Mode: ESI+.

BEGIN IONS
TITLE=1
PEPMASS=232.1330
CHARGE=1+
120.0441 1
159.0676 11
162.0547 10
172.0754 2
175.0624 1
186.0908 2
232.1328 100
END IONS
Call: The ion is C14H18NO2+. Likely class: Quinolines and derivatives. Confidence 1.00. Eluted at 154 s.
Assigned peaks: 232.1328: precursor | 186.0908: C12H12NO+ (loss of C2H6O) | 172.0754: C11H10NO+ (loss of C3H8O) | 162.0547: C9H8NO2+ (loss of C5H10) | 159.0676: C10H9NO+• | 120.0441: C7H6NO+ (loss of C7H12O)

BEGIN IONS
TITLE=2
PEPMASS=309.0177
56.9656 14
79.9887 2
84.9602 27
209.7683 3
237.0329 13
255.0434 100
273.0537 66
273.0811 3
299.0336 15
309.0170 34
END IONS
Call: Unknown. Eluted at 159 s.

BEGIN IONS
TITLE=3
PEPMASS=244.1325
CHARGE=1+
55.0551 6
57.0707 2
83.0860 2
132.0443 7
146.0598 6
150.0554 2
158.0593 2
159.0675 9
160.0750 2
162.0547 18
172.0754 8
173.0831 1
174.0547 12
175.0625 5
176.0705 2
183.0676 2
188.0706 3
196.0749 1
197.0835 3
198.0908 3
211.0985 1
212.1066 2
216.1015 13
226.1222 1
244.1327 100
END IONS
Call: The ion is C15H18NO2+. Confidence 0.99. Eluted at 158 s.
Assigned peaks: 244.1327: precursor | 226.1222: C15H16NO+ (loss of H2O) | 216.1015: C13H14NO2+ (loss of C2H4) | 212.1066: C14H14NO+ (loss of CH4O) | 198.0908: C13H12NO+ (loss of C2H6O) | 197.0835: C13H11NO+• | 188.0706: C11H10NO2+ (loss of C4H8) | 183.0676: C12H9NO+• | 176.0705: C10H10NO2+ (loss of C5H8) | 175.0625: C10H9NO2+• | 174.0547: C10H8NO2+ (loss of C5H10) | 172.0754: C11H10NO+ (loss of C4H8O) | 162.0547: C9H8NO2+ (loss of C6H10) | 160.0750: C10H10NO+ (loss of C5H8O) | 159.0675: C10H9NO+• | 158.0593: C10H8NO+ (loss of C5H10O) | 150.0554: C8H8NO2+ (loss of C7H10) | 146.0598: C9H8NO+ (loss of C6H10O) | 132.0443: C8H6NO+ (loss of C7H12O) | 83.0860: C6H11+ (loss of C9H7NO2) | 57.0707: C4H9+ (loss of C11H9NO2) | 55.0551: C4H7+ (loss of C11H11NO2)

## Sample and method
Source: Pseudomonas aeruginosa
Mass spectrometer: Q Exactive Focus
Preparation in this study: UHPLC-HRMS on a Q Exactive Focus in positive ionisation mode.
Study design: Training dataset for computational metabolomics workshops. Pseudomonas aeruginosa PA14 wild type is compared with an M1 mutant, alongside medium controls and pooled QC samples.
Method: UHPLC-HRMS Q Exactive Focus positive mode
Genotype: wild type
Strain: PA14
Data set: PA M1 PA14 dataset workshop material
MassIVE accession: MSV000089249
